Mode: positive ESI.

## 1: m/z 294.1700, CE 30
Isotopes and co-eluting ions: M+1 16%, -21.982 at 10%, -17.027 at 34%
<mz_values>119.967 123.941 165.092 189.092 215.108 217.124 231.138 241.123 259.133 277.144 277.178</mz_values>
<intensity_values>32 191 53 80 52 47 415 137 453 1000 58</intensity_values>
<assignment>"" "" "C10H13O2+" "C12H13O2+" "C14H15O2+ (loss of C2H9NO2)" "" "C15H19O2+ (loss of CH5NO2)" "C16H17O2+ (loss of 2 H2O + NH3)" "C16H19O3+ (loss of H2O + NH3)" "C16H21O4+ (loss of NH3)" ""</assignment>
Interpretation: Ion C16H24NO4+, likely [M+NH4]+ of C16H20O4; structure open. Estimated probability 0.94. Elutes at 15.2 min.
Structure candidates for C16H20O4 [M+NH4]+, most likely first: CC1=C(C)C(=O)C(CCC2(C)CCC(=O)O2)=C(C)C1=O: 0.10; none of these: 0.90

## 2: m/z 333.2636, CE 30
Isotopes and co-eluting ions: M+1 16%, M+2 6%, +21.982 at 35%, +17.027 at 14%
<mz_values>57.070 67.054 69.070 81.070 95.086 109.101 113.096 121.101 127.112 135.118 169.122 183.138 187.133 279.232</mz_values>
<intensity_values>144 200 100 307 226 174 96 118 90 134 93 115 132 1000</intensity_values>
<assignment>"C4H9+" "C5H7+" "C5H9+" "C6H9+" "C7H11+" "C8H13+" "C7H13O+" "C9H13+" "C8H15O+" "C10H15+" "C10H17O2+" "C11H19O2+" "C10H19O3+" "C18H31O2+ (loss of 3 H2O)"</assignment>
Interpretation: The ion is C18H37O5+. Class: Fatty Acyls. Estimated probability 1.00. Elutes at 15.2 min.

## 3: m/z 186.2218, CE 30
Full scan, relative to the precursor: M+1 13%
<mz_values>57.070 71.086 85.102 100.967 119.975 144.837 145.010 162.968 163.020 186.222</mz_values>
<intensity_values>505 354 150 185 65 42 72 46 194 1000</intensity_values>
<assignment>"C4H9+" "C5H11+" "C6H13+" "" "" "" "" "" "" "C12H28N+ (precursor)"</assignment>
Interpretation: The ion is C12H28N+. Class: Organonitrogen compounds. Estimated probability 1.00. Elutes at 15.2 min.

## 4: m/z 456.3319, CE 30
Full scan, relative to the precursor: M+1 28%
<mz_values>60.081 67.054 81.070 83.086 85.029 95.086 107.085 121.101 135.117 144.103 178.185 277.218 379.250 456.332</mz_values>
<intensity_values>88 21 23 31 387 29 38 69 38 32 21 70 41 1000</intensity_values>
<assignment>"C3H10N+" "C5H7+" "C6H9+" "C6H11+" "C4H5O2+" "C7H11+" "C8H11+" "C9H13+" "C10H15+" "C7H14NO2+" "" "" "" "C25H46NO6+ (precursor)"</assignment>
Interpretation: [M+H]+ of CAR 18:2;O2, C25H45NO6 (rule-based lipid annotation). Only the carbons, unsaturation and extra oxygens of the chain are known. Elutes at 15.2 min.

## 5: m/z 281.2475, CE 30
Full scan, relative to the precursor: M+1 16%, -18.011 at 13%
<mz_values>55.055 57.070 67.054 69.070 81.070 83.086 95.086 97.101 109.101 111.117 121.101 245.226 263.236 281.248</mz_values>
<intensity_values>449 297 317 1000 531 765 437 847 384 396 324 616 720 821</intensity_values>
<assignment>"C4H7+" "C4H9+" "C5H7+" "C5H9+" "C6H9+" "C6H11+" "C7H11+" "C7H13+" "C8H13+" "C8H15+" "C9H13+" "C18H29+ (loss of 2 H2O)" "C18H31O+ (loss of H2O)" "C18H33O2+ (precursor)"</assignment>
Interpretation: The ion is C18H33O2+. Class: Fatty Acyls. Estimated probability 1.00. Elutes at 15.2 min.

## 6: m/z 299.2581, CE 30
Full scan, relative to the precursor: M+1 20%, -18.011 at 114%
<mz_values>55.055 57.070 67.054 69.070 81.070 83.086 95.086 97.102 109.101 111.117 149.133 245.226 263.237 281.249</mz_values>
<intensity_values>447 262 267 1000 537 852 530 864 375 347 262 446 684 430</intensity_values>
<assignment>"C4H7+" "C4H9+" "C5H7+" "C5H9+" "C6H9+" "C6H11+" "C7H11+" "C7H13+" "C8H13+" "C8H15+" "C11H17+" "C18H29+ (loss of 3 H2O)" "C18H31O+ (loss of 2 H2O)" "C18H33O2+ (loss of H2O)"</assignment>
Interpretation: The ion is C18H35O3+. Estimated probability 1.00. Elutes at 15.2 min.

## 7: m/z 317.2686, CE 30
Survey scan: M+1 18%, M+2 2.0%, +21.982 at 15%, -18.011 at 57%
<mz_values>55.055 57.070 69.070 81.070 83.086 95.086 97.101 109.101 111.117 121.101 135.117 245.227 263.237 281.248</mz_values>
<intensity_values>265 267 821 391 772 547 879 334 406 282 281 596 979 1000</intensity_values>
<assignment>"C4H7+" "C4H9+" "C5H9+" "C6H9+" "C6H11+" "C7H11+" "C7H13+" "C8H13+" "C8H15+" "C9H13+" "C10H15+" "" "C18H31O+ (loss of 3 H2O)" "C18H33O2+ (loss of 2 H2O)"</assignment>
Interpretation: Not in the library, but it fragments like 16-hydroxypalmitic acid (O=C(O)CCCCCCCCCCCCCCCO) offset by +44.0262 = +C2H4O. Formula C18H36O4, [M+H]+. The link is tentative. Elutes at 15.2 min.

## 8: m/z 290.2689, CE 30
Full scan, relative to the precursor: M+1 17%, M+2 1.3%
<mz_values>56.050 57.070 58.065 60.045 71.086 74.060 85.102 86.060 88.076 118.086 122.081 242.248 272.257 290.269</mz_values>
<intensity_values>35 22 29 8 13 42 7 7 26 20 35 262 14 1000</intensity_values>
<assignment>"C3H6N+" "C4H9+" "C3H8N+" "" "C5H11+" "C3H8NO+" "" "" "C4H10NO+" "C5H12NO2+" "C4H12NO3+" "C15H32NO+ (loss of CH4O2)" "" "C16H36NO3+ (precursor)"</assignment>
Interpretation: The ion is C16H36NO3+. Class: Organonitrogen compounds. Estimated probability 0.99. Elutes at 15.2 min.

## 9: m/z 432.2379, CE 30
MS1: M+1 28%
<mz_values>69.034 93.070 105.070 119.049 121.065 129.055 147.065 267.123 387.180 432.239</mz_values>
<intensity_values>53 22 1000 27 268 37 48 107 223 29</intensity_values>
<assignment>"C4H5O+" "" "C8H9+" "" "C8H9O+" "" "C6H11O4+" "C14H19O5+" "C22H27O6+ (loss of C2H7N)" "C24H34NO6+ (precursor)"</assignment>
Interpretation: Best ion formula, uncertain: C24H34NO6+. Estimated probability 0.85. Elutes at 15.2 min.

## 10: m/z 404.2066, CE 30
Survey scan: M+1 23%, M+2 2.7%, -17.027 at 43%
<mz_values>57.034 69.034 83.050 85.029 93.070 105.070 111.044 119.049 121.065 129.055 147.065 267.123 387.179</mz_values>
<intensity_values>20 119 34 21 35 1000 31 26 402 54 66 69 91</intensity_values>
<assignment>"" "C4H5O+" "" "" "" "C8H9+" "" "" "C8H9O+" "C6H9O3+" "C6H11O4+" "C14H19O5+" ""</assignment>
Interpretation: Ion C22H30NO6+, likely [M+NH4]+ of C22H26O6; structure open. Estimated probability 0.97. Elutes at 15.3 min.
Structure candidates for C22H26O6 [M+NH4]+, most likely first: Cc1ccc(C2OC3COC(c4ccc(C)cc4)OC3C(C(O)CO)O2)cc1: 0.47; Cc1ccc(C2OCC(C(O)C(O)C3COC(c4ccc(C)cc4)O3)O2)cc1: 0.09; Cc1ccccc1C1OC2COC(c3ccccc3C)OC2C(C(O)CO)O1: 0.04; Cc1ccc(C2OCC(C3OC(c4ccc(C)cc4)OC3C(O)CO)O2)cc1: 0.03; none of these: 0.37

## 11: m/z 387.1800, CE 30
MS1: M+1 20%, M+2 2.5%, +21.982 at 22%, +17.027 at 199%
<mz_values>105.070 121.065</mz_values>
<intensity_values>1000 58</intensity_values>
<assignment>"C8H9+" "C8H9O+"</assignment>
Interpretation: The ion is C22H27O6+. Estimated probability 0.99. Elutes at 15.3 min.

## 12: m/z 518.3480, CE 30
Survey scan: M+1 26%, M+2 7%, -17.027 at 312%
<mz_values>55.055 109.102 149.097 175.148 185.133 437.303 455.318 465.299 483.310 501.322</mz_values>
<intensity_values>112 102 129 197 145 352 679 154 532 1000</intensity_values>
<assignment>"C4H7+" "C8H13+" "C10H13O+" "C13H19+" "C14H17+" "" "" "" "C30H43O5+ (loss of H2O + NH3)" "C30H45O6+ (loss of NH3)"</assignment>
Interpretation: Ion C30H48NO6+, likely [M+NH4]+ of C30H44O6; structure open. Estimated probability 0.99. Elutes at 15.4 min.

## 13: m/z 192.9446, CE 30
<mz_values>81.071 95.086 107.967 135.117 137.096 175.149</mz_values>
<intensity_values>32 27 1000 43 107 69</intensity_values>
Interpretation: Unassigned. Elutes at 15.4 min.

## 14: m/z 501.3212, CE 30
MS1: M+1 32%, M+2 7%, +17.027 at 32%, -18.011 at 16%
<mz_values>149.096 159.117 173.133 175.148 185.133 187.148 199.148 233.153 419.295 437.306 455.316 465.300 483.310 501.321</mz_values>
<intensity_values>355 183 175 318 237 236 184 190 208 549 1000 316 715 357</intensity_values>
<assignment>"C10H13O+" "C12H15+" "C13H17+" "C13H19+" "C14H17+" "C14H19+" "C15H19+" "C15H21O2+" "C29H39O2+ (loss of CH6O4)" "C29H41O3+ (loss of CH2O2 + H2O)" "C29H43O4+ (loss of CH2O2)" "C30H41O4+ (loss of 2 H2O)" "C30H43O5+ (loss of H2O)" "C30H45O6+ (precursor)"</assignment>
Interpretation: The ion is C30H45O6+. Estimated probability 1.00. Elutes at 15.4 min.

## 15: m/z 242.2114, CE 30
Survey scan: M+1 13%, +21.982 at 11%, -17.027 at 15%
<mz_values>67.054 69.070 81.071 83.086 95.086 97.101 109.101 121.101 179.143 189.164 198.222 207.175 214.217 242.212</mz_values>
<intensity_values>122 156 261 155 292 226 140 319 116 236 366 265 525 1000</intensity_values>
<assignment>"C5H7+" "C5H9+" "C6H9+" "C6H11+" "C7H11+" "C7H13+" "C8H13+" "C9H13+" "C12H19O+ (loss of C2H9NO)" "C14H21+ (loss of 2 H2O + NH3)" "C13H28N+ (loss of CO2)" "C14H23O+ (loss of H2O + NH3)" "C13H28NO+ (loss of CO)" "C14H28NO2+ (precursor)"</assignment>
Interpretation: The ion is C14H28NO2+. Estimated probability 0.99. Elutes at 15.4 min.

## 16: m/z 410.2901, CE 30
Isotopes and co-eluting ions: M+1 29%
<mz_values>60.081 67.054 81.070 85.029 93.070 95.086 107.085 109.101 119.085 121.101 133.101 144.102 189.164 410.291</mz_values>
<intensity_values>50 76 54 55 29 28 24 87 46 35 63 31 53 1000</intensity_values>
<assignment>"C3H10N+" "C5H7+" "C6H9+" "C4H5O2+" "C7H9+" "C7H11+" "C8H11+" "C8H13+" "C9H11+" "C9H13+" "C10H13+" "C7H14NO2+" "C14H21+" "C23H40NO5+ (precursor)"</assignment>
Interpretation: Lipid: CAR 16:3;O (C23H39NO5, [M+H]+). Elutes at 15.4 min.

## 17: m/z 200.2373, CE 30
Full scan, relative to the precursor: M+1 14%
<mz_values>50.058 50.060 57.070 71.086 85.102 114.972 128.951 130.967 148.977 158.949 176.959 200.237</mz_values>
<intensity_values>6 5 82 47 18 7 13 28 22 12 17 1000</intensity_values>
<assignment>"" "" "C4H9+" "C5H11+" "C6H13+" "" "" "" "" "" "" "C13H30N+ (precursor)"</assignment>
Interpretation: The ion is C13H30N+. Class: Organonitrogen compounds. Estimated probability 1.00. Elutes at 15.4 min.

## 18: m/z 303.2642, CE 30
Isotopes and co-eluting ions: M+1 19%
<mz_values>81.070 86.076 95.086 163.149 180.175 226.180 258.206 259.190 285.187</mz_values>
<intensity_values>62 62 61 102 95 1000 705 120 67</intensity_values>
<assignment>"C6H9+" "" "C7H11+" "C12H19+" "" "C13H24NO2+ (loss of C3H11NO)" "C14H28NO3+ (loss of C2H7N)" "" ""</assignment>
Interpretation: Best ion formula, uncertain: C16H35N2O3+. Estimated probability 0.60. Elutes at 15.4 min.

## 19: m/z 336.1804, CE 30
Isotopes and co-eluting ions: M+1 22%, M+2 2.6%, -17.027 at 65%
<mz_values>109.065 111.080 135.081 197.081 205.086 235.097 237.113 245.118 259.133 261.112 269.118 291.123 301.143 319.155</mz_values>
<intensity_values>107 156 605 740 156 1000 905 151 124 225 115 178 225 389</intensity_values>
<assignment>"C7H9O+" "C7H11O+" "C9H11O+" "C10H13O4+" "C12H13O3+" "C13H15O4+" "C13H17O4+ (loss of C5H9NO)" "C15H17O3+ (loss of C3H9NO2)" "C16H19O3+ (loss of C2H7NO2)" "C15H17O4+ (loss of C3H9NO)" "C17H17O3+ (loss of CH9NO2)" "C16H19O5+ (loss of C2H7N)" "C18H21O4+ (loss of H2O + NH3)" "C18H23O5+ (loss of NH3)"</assignment>
Interpretation: Ion C18H26NO5+, likely [M+NH4]+ of C18H22O5; structure open. Estimated probability 0.86. Elutes at 15.4 min.
Structure candidates for C18H22O5 [M+NH4]+, most likely first: COc1c(O)c(C)c2c(c1OC)OC(C)(CC=CC(C)=O)C=C2 (in silico): 0.11; none of these: 0.89

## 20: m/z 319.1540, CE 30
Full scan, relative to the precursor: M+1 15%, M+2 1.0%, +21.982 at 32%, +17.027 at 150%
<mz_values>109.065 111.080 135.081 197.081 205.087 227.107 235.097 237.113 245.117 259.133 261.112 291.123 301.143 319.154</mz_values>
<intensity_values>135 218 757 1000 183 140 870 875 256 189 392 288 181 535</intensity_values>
<assignment>"C7H9O+" "C7H11O+" "C9H11O+" "C10H13O4+" "C12H13O3+" "C15H15O2+ (loss of C3H8O3)" "C13H15O4+ (loss of C5H8O)" "C13H17O4+ (loss of C5H6O)" "C15H17O3+ (loss of C3H6O2)" "C16H19O3+ (loss of C2H4O2)" "C15H17O4+ (loss of C3H6O)" "C16H19O5+ (loss of C2H4)" "" "C18H23O5+ (precursor)"</assignment>
Interpretation: The ion is C18H23O5+. Estimated probability 0.92. Elutes at 15.4 min.

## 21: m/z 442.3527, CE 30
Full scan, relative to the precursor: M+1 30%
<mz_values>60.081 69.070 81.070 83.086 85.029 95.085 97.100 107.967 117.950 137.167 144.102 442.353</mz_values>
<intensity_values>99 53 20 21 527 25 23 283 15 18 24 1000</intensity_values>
<assignment>"C3H10N+" "C5H9+" "" "C6H11+" "C4H5O2+" "C7H11+" "C7H13+" "" "" "" "C7H14NO2+" "C25H48NO5+ (precursor)"</assignment>
Interpretation: [M+H]+ of CAR 18:1;O, C25H47NO5 (rule-based lipid annotation). Elutes at 15.4 min.

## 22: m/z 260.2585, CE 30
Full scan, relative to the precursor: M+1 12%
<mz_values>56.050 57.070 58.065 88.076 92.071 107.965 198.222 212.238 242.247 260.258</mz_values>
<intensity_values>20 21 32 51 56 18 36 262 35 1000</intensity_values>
<assignment>"C3H6N+" "C4H9+" "C3H8N+" "C4H10NO+" "C3H10NO2+" "" "C13H28N+ (loss of C2H6O2)" "C14H30N+ (loss of CH4O2)" "C15H32NO+ (loss of H2O)" "C15H34NO2+ (precursor)"</assignment>
Interpretation: The ion is C15H34NO2+. Estimated probability 1.00. Elutes at 15.5 min.
Structure candidates, most likely first: N-(2-hydroxyethyl)-N-methyldodecan-1-amine oxide, CCCCCCCCCCCC[N+](C)([O-])CCO as [M+H]+: 0.25; dodecyl-bis(hydroxymethyl)-methylazanium, CCCCCCCCCCCC[N+](C)(CO)CO as [M]+: 0.17; none of these: 0.58

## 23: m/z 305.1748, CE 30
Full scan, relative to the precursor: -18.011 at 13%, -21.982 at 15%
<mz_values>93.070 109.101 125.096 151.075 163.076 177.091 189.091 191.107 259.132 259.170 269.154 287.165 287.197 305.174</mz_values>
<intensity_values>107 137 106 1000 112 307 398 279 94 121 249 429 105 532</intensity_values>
<assignment>"C7H9+" "C8H13+" "C8H13O+" "C9H11O2+" "C10H11O2+" "C11H13O2+" "C12H13O2+" "C12H15O2+" "C16H19O3+ (loss of C2H6O)" "C17H23O2+ (loss of CH2O2)" "C18H21O2+ (loss of 2 H2O)" "C18H23O3+ (loss of H2O)" "" "C18H25O4+ (precursor)"</assignment>
Interpretation: The ion is C18H25O4+. Estimated probability 1.00. Elutes at 15.5 min.

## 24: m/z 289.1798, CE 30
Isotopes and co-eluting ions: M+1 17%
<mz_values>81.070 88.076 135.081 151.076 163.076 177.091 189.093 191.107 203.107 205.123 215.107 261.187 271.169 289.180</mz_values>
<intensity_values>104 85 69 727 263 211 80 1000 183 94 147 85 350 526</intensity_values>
<assignment>"C6H9+" "" "C9H11O+" "C9H11O2+" "C10H11O2+" "C11H13O2+" "" "C12H15O2+ (loss of C6H10O)" "C13H15O2+ (loss of C5H10O)" "C13H17O2+ (loss of C5H8O)" "C14H15O2+ (loss of C4H10O)" "" "C18H23O2+ (loss of H2O)" "C18H25O3+ (precursor)"</assignment>
Interpretation: The ion is C18H25O3+. Estimated probability 0.99. Elutes at 15.5 min.

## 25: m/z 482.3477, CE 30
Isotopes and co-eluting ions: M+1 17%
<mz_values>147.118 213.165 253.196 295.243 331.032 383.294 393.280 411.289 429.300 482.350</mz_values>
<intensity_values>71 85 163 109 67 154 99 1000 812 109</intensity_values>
<assignment>"C11H15+" "C16H21+" "C19H25+" "" "" "C26H39O2+ (loss of CH9NO4)" "C27H37O2+ (loss of H11NO4)" "C27H39O3+ (loss of H9NO3)" "C27H41O4+ (loss of 2 H2O + NH3)" "C27H48NO6+ (precursor)"</assignment>
Interpretation: The ion is C27H48NO6+. Class: Steroids and steroid derivatives. Estimated probability 1.00. Elutes at 15.6 min.

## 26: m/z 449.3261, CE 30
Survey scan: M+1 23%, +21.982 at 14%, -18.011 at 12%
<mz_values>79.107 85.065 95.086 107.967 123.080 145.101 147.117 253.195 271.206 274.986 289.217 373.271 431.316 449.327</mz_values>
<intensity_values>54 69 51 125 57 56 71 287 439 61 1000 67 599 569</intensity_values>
<assignment>"" "C5H9O+" "C7H11+" "" "C8H11O+" "C11H13+" "C11H15+" "" "C19H27O+" "" "C19H29O2+" "" "C27H43O4+ (loss of H2O)" "C27H45O5+ (precursor)"</assignment>
Interpretation: Ion C27H45O5+, likely [M+H]+ of C27H44O5; structure open. Class: Steroids and steroid derivatives. Estimated probability 0.96. Elutes at 15.6 min.

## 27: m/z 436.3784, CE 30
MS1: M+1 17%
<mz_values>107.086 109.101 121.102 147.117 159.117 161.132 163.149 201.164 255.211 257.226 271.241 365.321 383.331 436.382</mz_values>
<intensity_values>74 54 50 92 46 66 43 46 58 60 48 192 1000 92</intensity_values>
<assignment>"C8H11+" "C8H13+" "C9H13+" "C11H15+" "C12H15+" "C12H17+" "C12H19+" "C15H21+" "" "" "" "C27H41+ (loss of H9NO3)" "C27H43O+ (loss of 2 H2O + NH3)" "C27H50NO3+ (precursor)"</assignment>
Interpretation: The ion is C27H50NO3+. Class: Steroids and steroid derivatives. Estimated probability 1.00. Elutes at 15.6 min.

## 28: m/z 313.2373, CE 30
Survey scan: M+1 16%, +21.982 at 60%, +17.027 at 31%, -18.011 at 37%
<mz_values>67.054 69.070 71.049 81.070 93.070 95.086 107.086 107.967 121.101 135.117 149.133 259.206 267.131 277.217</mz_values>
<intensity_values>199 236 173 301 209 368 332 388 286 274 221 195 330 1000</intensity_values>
<assignment>"C5H7+" "C5H9+" "C4H7O+" "C6H9+" "C7H9+" "C7H11+" "C8H11+" "" "C9H13+" "C10H15+" "C11H17+" "C18H27O+ (loss of 3 H2O)" "" "C18H29O2+ (loss of 2 H2O)"</assignment>
Interpretation: The ion is C18H33O4+. Estimated probability 1.00. Elutes at 15.6 min.

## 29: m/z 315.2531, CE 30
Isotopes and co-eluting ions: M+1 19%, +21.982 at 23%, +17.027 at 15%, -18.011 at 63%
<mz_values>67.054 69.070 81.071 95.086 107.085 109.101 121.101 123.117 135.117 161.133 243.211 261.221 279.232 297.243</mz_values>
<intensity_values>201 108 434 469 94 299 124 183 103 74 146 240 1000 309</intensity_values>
<assignment>"C5H7+" "C5H9+" "C6H9+" "C7H11+" "C8H11+" "C8H13+" "C9H13+" "C9H15+" "C10H15+" "C12H17+" "C18H27+ (loss of H8O4)" "C18H29O+ (loss of 3 H2O)" "C18H31O2+ (loss of 2 H2O)" "C18H33O3+ (loss of H2O)"</assignment>
Interpretation: The ion is C18H35O4+. Estimated probability 1.00. Elutes at 15.6 min.

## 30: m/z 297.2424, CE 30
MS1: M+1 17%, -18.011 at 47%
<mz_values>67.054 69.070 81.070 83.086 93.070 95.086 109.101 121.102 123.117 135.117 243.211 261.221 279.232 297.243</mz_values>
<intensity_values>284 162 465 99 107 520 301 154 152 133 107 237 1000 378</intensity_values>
<assignment>"C5H7+" "C5H9+" "C6H9+" "C6H11+" "C7H9+" "C7H11+" "C8H13+" "C9H13+" "C9H15+" "C10H15+" "C18H27+ (loss of 3 H2O)" "C18H29O+ (loss of 2 H2O)" "C18H31O2+ (loss of H2O)" "C18H33O3+ (precursor)"</assignment>
Interpretation: The ion is C18H33O3+. Estimated probability 1.00. Elutes at 15.6 min.

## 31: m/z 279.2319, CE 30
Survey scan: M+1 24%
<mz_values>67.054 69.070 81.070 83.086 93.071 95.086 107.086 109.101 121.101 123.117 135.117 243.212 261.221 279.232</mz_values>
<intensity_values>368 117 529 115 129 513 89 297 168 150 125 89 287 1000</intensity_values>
<assignment>"C5H7+" "C5H9+" "C6H9+" "C6H11+" "C7H9+" "C7H11+" "C8H11+" "C8H13+" "C9H13+" "C9H15+" "C10H15+" "C18H27+ (loss of 2 H2O)" "C18H29O+ (loss of H2O)" "C18H31O2+ (precursor)"</assignment>
Interpretation: The ion is C18H31O2+. Class: Fatty Acyls. Estimated probability 1.00. Elutes at 15.6 min.

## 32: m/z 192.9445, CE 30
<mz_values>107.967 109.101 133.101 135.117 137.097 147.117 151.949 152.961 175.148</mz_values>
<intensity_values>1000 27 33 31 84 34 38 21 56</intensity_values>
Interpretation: No confident match or formula. Elutes at 15.7 min.

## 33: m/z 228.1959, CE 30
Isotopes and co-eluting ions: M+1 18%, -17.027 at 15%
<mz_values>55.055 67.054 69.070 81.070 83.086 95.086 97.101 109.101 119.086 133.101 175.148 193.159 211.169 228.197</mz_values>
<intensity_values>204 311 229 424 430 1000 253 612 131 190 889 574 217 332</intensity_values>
<assignment>"C4H7+" "C5H7+" "C5H9+" "C6H9+" "C6H11+" "C7H11+" "C7H13+" "C8H13+" "C9H11+" "C10H13+ (loss of C3H13NO2)" "C13H19+ (loss of 2 H2O + NH3)" "C13H21O+ (loss of H2O + NH3)" "C13H23O2+ (loss of NH3)" "C13H26NO2+ (precursor)"</assignment>
Interpretation: The ion is C13H26NO2+. Class: Fatty Acyls. Estimated probability 1.00. Elutes at 15.7 min.

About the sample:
Acquired on: Thermo Q Exactive Orbitrap
Study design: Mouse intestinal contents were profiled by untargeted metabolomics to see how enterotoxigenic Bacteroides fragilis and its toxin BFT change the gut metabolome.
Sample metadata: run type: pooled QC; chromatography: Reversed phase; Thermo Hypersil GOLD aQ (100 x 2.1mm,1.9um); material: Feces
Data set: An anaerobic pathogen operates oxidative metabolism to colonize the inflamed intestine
